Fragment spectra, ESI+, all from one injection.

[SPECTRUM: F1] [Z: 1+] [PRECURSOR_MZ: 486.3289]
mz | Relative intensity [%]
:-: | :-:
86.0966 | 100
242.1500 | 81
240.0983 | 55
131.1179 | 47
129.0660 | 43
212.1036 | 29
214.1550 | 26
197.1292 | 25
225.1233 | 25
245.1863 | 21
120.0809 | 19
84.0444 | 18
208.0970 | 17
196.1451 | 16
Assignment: Main product ions: 242.1500 C11H20N3O3+, 240.0983 C10H14N3O4+, 212.1036 C9H14N3O3+, 131.1179 C6H15N2O+, 129.0660 C5H9N2O2+, 86.0966 C5H12N+. Ion C23H44N5O6+, likely [M+H]+ of C23H43N5O6; structure open. Confidence 0.94. Eluted at 4.1 min.

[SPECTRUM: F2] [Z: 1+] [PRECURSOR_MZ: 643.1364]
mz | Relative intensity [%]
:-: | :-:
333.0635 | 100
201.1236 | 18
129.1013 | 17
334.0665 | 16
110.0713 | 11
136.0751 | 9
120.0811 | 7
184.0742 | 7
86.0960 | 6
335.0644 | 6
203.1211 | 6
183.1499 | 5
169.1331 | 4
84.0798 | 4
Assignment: The ion is C24H28N8NaO8S2+. Another ion of the same compound would help confirm this. Confidence 0.96. Eluted at 4.8 min.

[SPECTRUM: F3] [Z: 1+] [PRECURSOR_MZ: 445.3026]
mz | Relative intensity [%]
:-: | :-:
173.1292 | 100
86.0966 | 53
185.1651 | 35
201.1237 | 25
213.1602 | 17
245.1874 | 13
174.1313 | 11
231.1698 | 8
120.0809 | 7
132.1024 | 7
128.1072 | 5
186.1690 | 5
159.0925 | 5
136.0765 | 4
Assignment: Peaks explained: 201.1237 C9H17N2O3+, 185.1651 C10H21N2O+, 173.1292 C8H17N2O2+, 86.0966 C5H12N+. Ion C21H41N4O6+, likely [M+H]+ of C21H40N4O6; structure open. Confidence 0.98. Eluted at 4.2 min.

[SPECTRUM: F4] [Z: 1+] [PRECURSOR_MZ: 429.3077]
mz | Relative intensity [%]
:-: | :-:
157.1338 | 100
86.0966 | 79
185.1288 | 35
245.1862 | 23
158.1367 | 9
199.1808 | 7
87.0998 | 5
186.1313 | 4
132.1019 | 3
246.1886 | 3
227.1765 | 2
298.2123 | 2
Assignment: Peaks explained: 157.1338 C8H17N2O+, 86.0966 C5H12N+. Ion C21H41N4O5+, likely [M+H]+ of C21H40N4O5; structure open. Confidence 0.99. Eluted at 4.2 min.
Candidates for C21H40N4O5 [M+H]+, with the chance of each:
- 9% CC(C)CC(NC(=O)C(CC(C)C)NC(=O)C(CC(C)C)NC(=O)C(C)N)C(=O)O (in silico)
- 3% CCC(C)C(NC(=O)C(CC(C)C)NC(=O)C(CC(C)C)NC(=O)C(C)N)C(=O)O (in silico)
- 88% not listed

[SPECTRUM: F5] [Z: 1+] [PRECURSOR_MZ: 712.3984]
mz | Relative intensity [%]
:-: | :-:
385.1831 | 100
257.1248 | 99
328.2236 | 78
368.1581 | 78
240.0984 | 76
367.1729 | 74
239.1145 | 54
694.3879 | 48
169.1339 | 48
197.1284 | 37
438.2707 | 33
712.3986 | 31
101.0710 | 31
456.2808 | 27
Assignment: Fragments: 694.3879 C31H52N9O9+, 239.1145 C10H15N4O3+, 197.1284 C10H17N2O2+, 169.1339 C9H17N2O+. Ion C31H54N9O10+, likely [M+H]+ of C31H53N9O10; structure open. Confidence 0.96. Eluted at 3.7 min.

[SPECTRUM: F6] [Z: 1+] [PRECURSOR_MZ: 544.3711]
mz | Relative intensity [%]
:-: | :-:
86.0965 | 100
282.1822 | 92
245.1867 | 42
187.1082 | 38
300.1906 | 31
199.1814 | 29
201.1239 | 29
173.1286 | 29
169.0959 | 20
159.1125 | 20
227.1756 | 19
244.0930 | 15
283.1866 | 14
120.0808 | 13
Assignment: Main product ions: 282.1822 C14H24N3O3+, 245.1867 C12H25N2O3+, 187.1082 C8H15N2O3+, 86.0965 C5H12N+. Ion C26H50N5O7+, likely [M+H]+ of C26H49N5O7; structure open. Confidence 0.98. Eluted at 4.3 min.

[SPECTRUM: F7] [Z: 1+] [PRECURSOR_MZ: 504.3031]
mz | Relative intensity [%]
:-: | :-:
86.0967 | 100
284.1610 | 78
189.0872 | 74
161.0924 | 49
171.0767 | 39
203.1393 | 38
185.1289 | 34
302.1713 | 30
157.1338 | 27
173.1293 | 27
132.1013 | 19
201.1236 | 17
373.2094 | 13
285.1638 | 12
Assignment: Main product ions: 284.1610 C13H22N3O4+, 189.0872 C7H13N2O4+, 86.0967 C5H12N+. Ion C22H42N5O8+, likely [M+H]+ of C22H41N5O8; structure open. Confidence 0.99. Eluted at 3.9 min.
Candidates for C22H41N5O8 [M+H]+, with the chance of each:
- 10% CC(C)CC(NC(=O)C(C)NC(=O)C(CC(C)C)NC(=O)C(CO)NC(=O)C(N)C(C)O)C(=O)O (in silico)
- 90% not listed

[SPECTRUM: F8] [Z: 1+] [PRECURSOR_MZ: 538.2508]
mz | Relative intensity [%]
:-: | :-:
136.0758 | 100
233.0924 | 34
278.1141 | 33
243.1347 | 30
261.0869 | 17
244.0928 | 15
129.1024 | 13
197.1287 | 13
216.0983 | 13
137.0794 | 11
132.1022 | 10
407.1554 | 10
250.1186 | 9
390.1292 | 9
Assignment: Peaks explained: 233.0924 C12H13N2O3+, 136.0758 C8H10NO+. Ion C24H36N5O9+, likely [M+H]+ of C24H35N5O9; structure open. Class: Polypeptides. Confidence 0.97. Eluted at 3.6 min.
Candidates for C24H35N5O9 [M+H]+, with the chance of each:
- 7% CC(C)CC(NC(=O)C(CCC(=O)O)NC(=O)C(CC(N)=O)NC(=O)C(N)Cc1ccc(O)cc1)C(=O)O (in silico)
- 7% CCC(C)C(NC(=O)C(CCC(=O)O)NC(=O)C(CC(N)=O)NC(=O)C(N)Cc1ccc(O)cc1)C(=O)O (in silico)
- 86% not listed

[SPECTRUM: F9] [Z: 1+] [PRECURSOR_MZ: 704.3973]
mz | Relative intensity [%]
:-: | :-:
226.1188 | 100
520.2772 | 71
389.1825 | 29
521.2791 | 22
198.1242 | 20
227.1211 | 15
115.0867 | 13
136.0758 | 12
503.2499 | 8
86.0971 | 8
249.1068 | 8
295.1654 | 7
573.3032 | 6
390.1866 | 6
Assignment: Assigned ions: 520.2772 C25H38N5O7+, 226.1188 C10H16N3O3+. Ion C34H54N7O9+, likely [M+H]+ of C34H53N7O9; structure open. Confidence 0.98. Eluted at 4.1 min.

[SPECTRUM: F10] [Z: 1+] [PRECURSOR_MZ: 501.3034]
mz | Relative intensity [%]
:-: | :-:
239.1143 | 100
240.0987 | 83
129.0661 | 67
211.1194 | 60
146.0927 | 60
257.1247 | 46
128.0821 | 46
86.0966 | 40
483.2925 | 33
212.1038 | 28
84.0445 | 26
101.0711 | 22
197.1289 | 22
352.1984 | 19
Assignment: Fragment formulas: 240.0987 C10H14N3O4+, 239.1143 C10H15N4O3+, 129.0661 C5H9N2O2+. Ion C22H41N6O7+, likely [M+H]+ of C22H40N6O7; structure open. Confidence 0.91. Eluted at 3.7 min.

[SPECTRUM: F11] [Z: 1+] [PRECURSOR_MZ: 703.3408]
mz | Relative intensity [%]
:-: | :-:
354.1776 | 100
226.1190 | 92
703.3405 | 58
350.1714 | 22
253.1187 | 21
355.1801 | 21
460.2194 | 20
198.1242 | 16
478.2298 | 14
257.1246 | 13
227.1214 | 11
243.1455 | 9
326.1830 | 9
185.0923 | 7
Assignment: Ion C32H47N8O10+, likely [M+H]+ of C32H46N8O10; structure open. Confidence 0.95. Eluted at 3.6 min.
Candidates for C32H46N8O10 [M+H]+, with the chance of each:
- 13% NC(=O)CCC(NC(=O)C1CCCN1)C(=O)NC(CCC(N)=O)C(=O)N1CCCC1C(=O)NC(CO)C(=O)NC(Cc1ccccc1)C(=O)O (in silico)
- 87% not listed

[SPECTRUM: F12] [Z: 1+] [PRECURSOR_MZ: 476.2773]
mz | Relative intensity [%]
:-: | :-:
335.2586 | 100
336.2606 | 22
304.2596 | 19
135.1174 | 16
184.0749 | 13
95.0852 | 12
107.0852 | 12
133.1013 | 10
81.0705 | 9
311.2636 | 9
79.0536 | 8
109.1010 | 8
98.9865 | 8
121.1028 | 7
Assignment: Peaks explained: 335.2586 C21H35O3+, 184.0749 C12H10NO+, 135.1174 C10H15+, 133.1013 C10H13+, 107.0852 C8H11+, 95.0852 C7H11+. The ion is C23H43NO7P+. Class: Glycerophospholipids. Confidence 1.00. Eluted at 6.0 min.

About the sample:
Organism: Kyphosus
MS platform: maXis
Method: polar C18, ESI positive, DDA, maXis HD
Gut section: stomach
Material: gut digesta
Extract: 50% MeOH/H2O
Title: Fishgut Samples from Kona June 2019
